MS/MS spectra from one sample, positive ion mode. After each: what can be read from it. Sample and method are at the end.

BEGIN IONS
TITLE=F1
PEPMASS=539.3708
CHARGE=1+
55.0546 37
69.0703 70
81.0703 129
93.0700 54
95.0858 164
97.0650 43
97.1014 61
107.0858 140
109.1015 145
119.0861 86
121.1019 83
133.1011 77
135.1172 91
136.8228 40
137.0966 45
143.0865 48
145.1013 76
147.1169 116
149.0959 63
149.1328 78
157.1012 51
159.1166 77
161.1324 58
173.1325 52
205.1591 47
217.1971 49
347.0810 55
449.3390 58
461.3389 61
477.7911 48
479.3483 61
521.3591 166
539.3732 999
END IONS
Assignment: Likely formula C32H52O5 ([M+Na]+, ion C32H52NaO5+). RT 7.4 min.
Assigned peaks: m/z 55.0546 C4H7+; m/z 69.0703 C5H9+; m/z 81.0703 C6H9+; m/z 93.0700 C7H9+; m/z 95.0858 C7H11+; m/z 97.0650 C6H9O+; m/z 97.1014 C7H13+; m/z 107.0858 C8H11+; m/z 109.1015 C8H13+; m/z 119.0861 C9H11+; m/z 137.0966 C9H13O+; m/z 143.0865 C11H11+; m/z 149.0959 C10H13O+; m/z 205.1591 C14H21O+; m/z 449.3390 C29H46NaO2+ (loss of C3H6O3); m/z 461.3389 C30H46NaO2+ (loss of C2H6O3); m/z 479.3483 C30H48NaO3+ (loss of C2H4O2); m/z 521.3591 C32H50NaO4+ (loss of H2O); m/z 539.3732 C32H52NaO5+ precursor

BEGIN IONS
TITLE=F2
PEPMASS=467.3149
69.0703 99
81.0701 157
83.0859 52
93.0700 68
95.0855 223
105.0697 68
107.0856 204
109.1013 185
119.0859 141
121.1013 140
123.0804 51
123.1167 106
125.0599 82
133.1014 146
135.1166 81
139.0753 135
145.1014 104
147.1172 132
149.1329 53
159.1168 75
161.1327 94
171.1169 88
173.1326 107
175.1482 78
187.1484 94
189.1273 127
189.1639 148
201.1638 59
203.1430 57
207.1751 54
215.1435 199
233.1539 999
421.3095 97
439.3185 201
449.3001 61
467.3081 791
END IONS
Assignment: No annotation. RT 7.4 min.

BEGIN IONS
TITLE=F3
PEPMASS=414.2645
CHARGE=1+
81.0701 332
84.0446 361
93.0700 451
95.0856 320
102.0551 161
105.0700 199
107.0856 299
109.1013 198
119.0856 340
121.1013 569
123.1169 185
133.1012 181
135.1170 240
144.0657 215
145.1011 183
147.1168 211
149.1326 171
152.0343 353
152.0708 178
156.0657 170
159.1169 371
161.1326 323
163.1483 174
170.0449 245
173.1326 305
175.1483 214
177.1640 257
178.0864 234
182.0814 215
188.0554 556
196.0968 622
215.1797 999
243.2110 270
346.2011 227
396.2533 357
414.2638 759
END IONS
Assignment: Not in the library, but it fragments like a known compound (CC=CC1C(C)=CC2CCC(C)CC2C1(C)C(=O)c1c(O)c(CO)n(C)c1O) offset by +26.0157 = +C2H2. That gives C25H35NO4 ([M+H]+). Likely change: C2H2 more (two carbons and a double bond). The link is tentative. RT 7.4 min.
Assigned peaks: m/z 81.0701 C6H9+; m/z 84.0446 C4H6NO+; m/z 93.0700 C7H9+; m/z 95.0856 C7H11+; m/z 105.0700 C8H9+; m/z 107.0856 C8H11+; m/z 109.1013 C8H13+; m/z 119.0856 C9H11+; m/z 144.0657 C6H10NO3+; m/z 152.0343 C7H6NO3+; m/z 152.0708 C8H10NO2+; m/z 156.0657 C7H10NO3+; m/z 163.1483 C12H19+; m/z 170.0449 C7H8NO4+; m/z 177.1640 C13H21+; m/z 178.0864 C10H12NO2+; m/z 182.0814 C9H12NO3+; m/z 196.0968 C10H14NO3+; m/z 215.1797 C16H23+ (loss of C9H13NO4); m/z 243.2110 C18H27+ (loss of C7H9NO4); m/z 396.2533 C25H34NO3+ (loss of H2O); m/z 414.2638 C25H36NO4+ precursor

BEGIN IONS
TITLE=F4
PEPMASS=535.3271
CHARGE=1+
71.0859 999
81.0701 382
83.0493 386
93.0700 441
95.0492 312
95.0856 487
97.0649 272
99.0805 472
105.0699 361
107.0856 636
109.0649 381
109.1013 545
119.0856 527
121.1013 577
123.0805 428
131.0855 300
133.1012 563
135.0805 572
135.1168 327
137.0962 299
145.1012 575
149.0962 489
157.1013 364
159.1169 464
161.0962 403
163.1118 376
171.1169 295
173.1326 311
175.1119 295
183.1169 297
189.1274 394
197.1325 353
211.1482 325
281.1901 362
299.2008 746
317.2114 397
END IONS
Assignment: The ion is C30H47O8+. RT 7.5 min.
Assigned peaks: m/z 71.0859 C5H11+; m/z 81.0701 C6H9+; m/z 83.0493 C5H7O+; m/z 93.0700 C7H9+; m/z 95.0492 C6H7O+; m/z 95.0856 C7H11+; m/z 97.0649 C6H9O+; m/z 99.0805 C6H11O+; m/z 105.0699 C8H9+; m/z 107.0856 C8H11+; m/z 109.0649 C7H9O+; m/z 109.1013 C8H13+; m/z 119.0856 C9H11+; m/z 123.0805 C8H11O+; m/z 135.0805 C9H11O+; m/z 137.0962 C9H13O+; m/z 149.0962 C10H13O+; m/z 161.0962 C11H13O+; m/z 163.1118 C11H15O+; m/z 175.1119 C12H15O+; m/z 183.1169 C14H15+; m/z 189.1274 C13H17O+; m/z 197.1325 C15H17+; m/z 211.1482 C16H19+; m/z 281.1901 C20H25O+; m/z 299.2008 C20H27O2+; m/z 317.2114 C20H29O3+

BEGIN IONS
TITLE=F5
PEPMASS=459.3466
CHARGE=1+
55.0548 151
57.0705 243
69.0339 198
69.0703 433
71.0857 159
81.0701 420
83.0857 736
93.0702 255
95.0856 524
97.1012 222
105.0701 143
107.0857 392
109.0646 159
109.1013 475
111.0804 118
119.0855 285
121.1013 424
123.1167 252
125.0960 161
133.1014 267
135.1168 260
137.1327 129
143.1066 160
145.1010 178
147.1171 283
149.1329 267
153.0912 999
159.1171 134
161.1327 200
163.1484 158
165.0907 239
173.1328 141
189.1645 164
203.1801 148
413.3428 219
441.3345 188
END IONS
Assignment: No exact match. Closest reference: Zizyberanalic acid, C=C(C)C1CCC2(C(=O)O)CCC3(C)C(CCC4C5(C)C(C=O)C(O)C(C)(C)C5CCC43C)C12 ([M+H]+ 471.3469), shifted by -12.0000 (-C). Likely C29H46O4, observed as [M+H]+. The formula is firmer than the structure. RT 7.5 min.
Assigned peaks: m/z 55.0548 C4H7+; m/z 57.0705 C4H9+; m/z 69.0339 C4H5O+; m/z 69.0703 C5H9+; m/z 71.0857 C5H11+; m/z 81.0701 C6H9+; m/z 83.0857 C6H11+; m/z 93.0702 C7H9+; m/z 95.0856 C7H11+; m/z 97.1012 C7H13+; m/z 105.0701 C8H9+; m/z 107.0857 C8H11+; m/z 109.0646 C7H9O+; m/z 109.1013 C8H13+; m/z 111.0804 C7H11O+; m/z 119.0855 C9H11+; m/z 125.0960 C8H13O+; m/z 137.1327 C10H17+; m/z 163.1484 C12H19+; m/z 189.1645 C14H21+; m/z 203.1801 C15H23+

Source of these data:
Source given for the study: environmental samples
Mass spectrometer: Q Exactive
Preparation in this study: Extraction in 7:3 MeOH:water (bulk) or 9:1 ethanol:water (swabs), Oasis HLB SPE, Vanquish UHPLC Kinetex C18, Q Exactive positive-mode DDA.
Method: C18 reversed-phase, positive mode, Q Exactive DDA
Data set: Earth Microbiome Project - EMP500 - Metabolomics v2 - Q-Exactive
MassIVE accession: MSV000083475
